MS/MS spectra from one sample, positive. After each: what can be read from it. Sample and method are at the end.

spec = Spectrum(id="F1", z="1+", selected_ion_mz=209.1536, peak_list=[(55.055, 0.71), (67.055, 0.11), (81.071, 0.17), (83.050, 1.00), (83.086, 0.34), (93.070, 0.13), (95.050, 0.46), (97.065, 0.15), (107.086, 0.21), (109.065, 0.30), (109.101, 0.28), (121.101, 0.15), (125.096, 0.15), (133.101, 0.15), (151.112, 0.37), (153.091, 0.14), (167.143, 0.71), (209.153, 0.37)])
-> The ion is C13H21O2+. (p = 1.00). Energy setting: 27.5.
Peak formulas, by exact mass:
- 209.153 precursor
- 167.143 C11H19O+ loss of C2H2O
- 153.091 C9H13O2+ loss of C4H8
- 151.112 C10H15O+ loss of C3H6O
- 133.101 C10H13+ loss of C3H8O2
- 125.096 C8H13O+ loss of C5H8O
- 121.101 C9H13+ loss of C4H8O2
- 109.101 C8H13+
- 109.065 C7H9O+
- 107.086 C8H11+
- 97.065 C6H9O+
- 95.050 C6H7O+
- 93.070 C7H9+
- 83.086 C6H11+
- 83.050 C5H7O+
- 81.071 C6H9+
- 67.055 C5H7+
- 55.055 C4H7+

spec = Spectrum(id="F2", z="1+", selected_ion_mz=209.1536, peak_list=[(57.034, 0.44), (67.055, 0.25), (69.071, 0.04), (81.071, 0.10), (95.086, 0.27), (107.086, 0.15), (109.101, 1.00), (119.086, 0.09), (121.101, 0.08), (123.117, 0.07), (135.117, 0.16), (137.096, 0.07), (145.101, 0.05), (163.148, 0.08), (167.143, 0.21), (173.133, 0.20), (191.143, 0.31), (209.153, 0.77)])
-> The ion is C13H21O2+. (p = 1.00). Energy setting: 27.5.
Peak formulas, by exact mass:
- 209.153 precursor
- 191.143 C13H19O+ loss of H2O
- 173.133 C13H17+ loss of 2 H2O
- 167.143 C11H19O+ loss of C2H2O
- 163.148 C12H19+ loss of CH2O2
- 145.101 C11H13+ loss of C2H8O2
- 137.096 C9H13O+ loss of C4H8O
- 135.117 C10H15+ loss of C3H6O2
- 123.117 C9H15+ loss of C4H6O2
- 121.101 C9H13+ loss of C4H8O2
- 119.086 C9H11+ loss of C4H10O2
- 109.101 C8H13+
- 107.086 C8H11+
- 95.086 C7H11+
- 81.071 C6H9+
- 69.071 C5H9+
- 67.055 C5H7+
- 57.034 C3H5O+

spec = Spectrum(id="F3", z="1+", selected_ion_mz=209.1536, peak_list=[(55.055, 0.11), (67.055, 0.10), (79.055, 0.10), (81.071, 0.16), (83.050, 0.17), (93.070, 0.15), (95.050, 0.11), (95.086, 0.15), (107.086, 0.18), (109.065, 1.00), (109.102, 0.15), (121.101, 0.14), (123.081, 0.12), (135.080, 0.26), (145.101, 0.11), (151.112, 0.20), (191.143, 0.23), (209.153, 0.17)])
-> The ion is C13H21O2+. (p = 1.00). Energy setting: 27.5.
Peak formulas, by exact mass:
- 209.153 precursor
- 191.143 C13H19O+ loss of H2O
- 151.112 C10H15O+ loss of C3H6O
- 145.101 C11H13+ loss of C2H8O2
- 135.080 C9H11O+ loss of C4H10O
- 123.081 C8H11O+ loss of C5H10O
- 121.101 C9H13+ loss of C4H8O2
- 109.102 C8H13+
- 109.065 C7H9O+
- 107.086 C8H11+
- 95.086 C7H11+
- 95.050 C6H7O+
- 93.070 C7H9+
- 83.050 C5H7O+
- 81.071 C6H9+
- 79.055 C6H7+
- 67.055 C5H7+
- 55.055 C4H7+

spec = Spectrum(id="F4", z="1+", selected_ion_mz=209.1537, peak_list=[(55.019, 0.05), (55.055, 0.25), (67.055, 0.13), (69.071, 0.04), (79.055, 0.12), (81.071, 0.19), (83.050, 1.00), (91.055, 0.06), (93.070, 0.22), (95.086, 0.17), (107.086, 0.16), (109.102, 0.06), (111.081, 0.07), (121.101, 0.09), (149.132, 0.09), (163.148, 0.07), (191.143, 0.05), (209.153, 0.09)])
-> The ion is C13H21O2+. (p = 1.00). Energy setting: 27.5.
Peak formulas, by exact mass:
- 209.153 precursor
- 191.143 C13H19O+ loss of H2O
- 163.148 C12H19+ loss of CH2O2
- 149.132 C11H17+ loss of C2H4O2
- 121.101 C9H13+ loss of C4H8O2
- 111.081 C7H11O+ loss of C6H10O
- 109.102 C8H13+
- 107.086 C8H11+
- 95.086 C7H11+
- 93.070 C7H9+
- 91.055 C7H7+
- 83.050 C5H7O+
- 81.071 C6H9+
- 79.055 C6H7+
- 69.071 C5H9+
- 67.055 C5H7+
- 55.055 C4H7+
- 55.019 C3H3O+

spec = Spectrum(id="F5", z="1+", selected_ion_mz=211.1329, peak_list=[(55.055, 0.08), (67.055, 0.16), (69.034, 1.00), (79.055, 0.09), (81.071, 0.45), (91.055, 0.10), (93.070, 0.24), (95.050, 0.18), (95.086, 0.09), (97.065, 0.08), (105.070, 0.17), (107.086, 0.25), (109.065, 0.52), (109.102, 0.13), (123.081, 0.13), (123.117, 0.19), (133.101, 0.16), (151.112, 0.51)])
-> Ion C12H19O3+, likely [M+H]+ of C12H18O3; structure open. (p = 1.00). Energy setting: 27.5.
Possible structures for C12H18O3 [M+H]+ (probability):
- Jasmonic acid, CCC=CCC1C(=O)CCC1CC(=O)O: 12%
- none of these: 88%
Peak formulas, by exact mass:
- 151.112 C10H15O+ loss of C2H4O2
- 133.101 C10H13+ loss of C2H6O3
- 123.117 C9H15+ loss of C3H4O3
- 123.081 C8H11O+ loss of C4H8O2
- 109.102 C8H13+
- 109.065 C7H9O+
- 107.086 C8H11+
- 105.070 C8H9+
- 97.065 C6H9O+
- 95.086 C7H11+
- 95.050 C6H7O+
- 93.070 C7H9+
- 91.055 C7H7+
- 81.071 C6H9+
- 79.055 C6H7+
- 69.034 C4H5O+
- 67.055 C5H7+
- 55.055 C4H7+

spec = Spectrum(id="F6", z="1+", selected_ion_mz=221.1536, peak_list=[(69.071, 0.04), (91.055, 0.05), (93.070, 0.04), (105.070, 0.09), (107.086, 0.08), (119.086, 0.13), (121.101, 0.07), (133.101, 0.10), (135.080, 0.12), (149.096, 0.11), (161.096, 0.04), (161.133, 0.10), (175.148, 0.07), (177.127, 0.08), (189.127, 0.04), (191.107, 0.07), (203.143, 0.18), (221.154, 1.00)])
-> The ion is C14H21O2+. (p = 1.00). Energy setting: 27.5.
Peak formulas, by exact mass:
- 221.154 precursor
- 203.143 C14H19O+ loss of H2O
- 191.107 C12H15O2+ loss of C2H6
- 189.127 C13H17O+ loss of CH4O
- 177.127 C12H17O+ loss of C2H4O
- 175.148 C13H19+ loss of CH2O2
- 161.133 C12H17+ loss of C2H4O2
- 161.096 C11H13O+ loss of C3H8O
- 149.096 C10H13O+ loss of C4H8O
- 135.080 C9H11O+ loss of C5H10O
- 133.101 C10H13+ loss of C4H8O2
- 121.101 C9H13+
- 119.086 C9H11+
- 107.086 C8H11+
- 105.070 C8H9+
- 93.070 C7H9+
- 91.055 C7H7+
- 69.071 C5H9+

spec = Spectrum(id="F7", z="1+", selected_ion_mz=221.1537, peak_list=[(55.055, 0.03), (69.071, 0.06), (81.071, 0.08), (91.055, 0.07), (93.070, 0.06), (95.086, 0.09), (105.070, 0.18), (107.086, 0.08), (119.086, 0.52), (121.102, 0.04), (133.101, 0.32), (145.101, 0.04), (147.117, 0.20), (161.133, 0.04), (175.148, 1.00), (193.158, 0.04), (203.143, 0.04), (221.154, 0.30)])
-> The ion is C14H21O2+. (p = 1.00). Energy setting: 27.5.
Possible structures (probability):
- 1-oxacyclopentadeca-7,10,13-trien-2-one, O=C1CCCCC=CCC=CCC=CCO1 as [M+H]+: 6%
- 1a,1b-dihomo-jasmonic acid, CCC=CCC1C(=O)CCC1CCCC(=O)O as [M+H-H2O]+: 6%
- C=C1CCC=C(C)CCC2CC(=O)OCC12 as [M+H]+: 3%
- none of these: 85%
Peak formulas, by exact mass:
- 221.154 precursor
- 175.148 C13H19+ loss of CH2O2
- 147.117 C11H15+ loss of C3H6O2
- 133.101 C10H13+ loss of C4H8O2
- 119.086 C9H11+
- 107.086 C8H11+
- 105.070 C8H9+
- 95.086 C7H11+
- 93.070 C7H9+
- 91.055 C7H7+
- 81.071 C6H9+
- 69.071 C5H9+

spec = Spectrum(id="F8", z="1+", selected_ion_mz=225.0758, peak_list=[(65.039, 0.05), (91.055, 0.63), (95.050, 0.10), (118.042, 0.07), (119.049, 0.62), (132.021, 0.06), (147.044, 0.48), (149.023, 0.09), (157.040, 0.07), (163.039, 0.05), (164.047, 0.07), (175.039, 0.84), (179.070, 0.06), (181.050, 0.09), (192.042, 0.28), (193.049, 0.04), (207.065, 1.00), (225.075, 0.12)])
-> Putatively Sinapic acid (C11H12O5, [M+H]+): COc1cc(C=CC(=O)O)cc(OC)c1O. Class: Phenylpropanoids and polyketides > Cinnamic acids and derivatives. Energy setting: 27.5.
Peak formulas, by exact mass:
- 225.075 precursor
- 207.065 C11H11O4+ loss of H2O
- 192.042 C10H8O4+•
- 179.070 C10H11O3+ loss of CH2O2
- 175.039 C10H7O3+ loss of CH6O2
- 163.039 C9H7O3+ caffeoyl acylium
- 149.023 C8H5O3+ loss of C3H8O2
- 147.044 C9H7O2+ coumaroyl acylium
- 119.049 C8H7O+
- 95.050 C6H7O+
- 91.055 C7H7+ benzyl/tropylium
- 65.039 C5H5+

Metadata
Organism listed for the study: Leonurus japonicus
Instrument: Q Exactive
Title: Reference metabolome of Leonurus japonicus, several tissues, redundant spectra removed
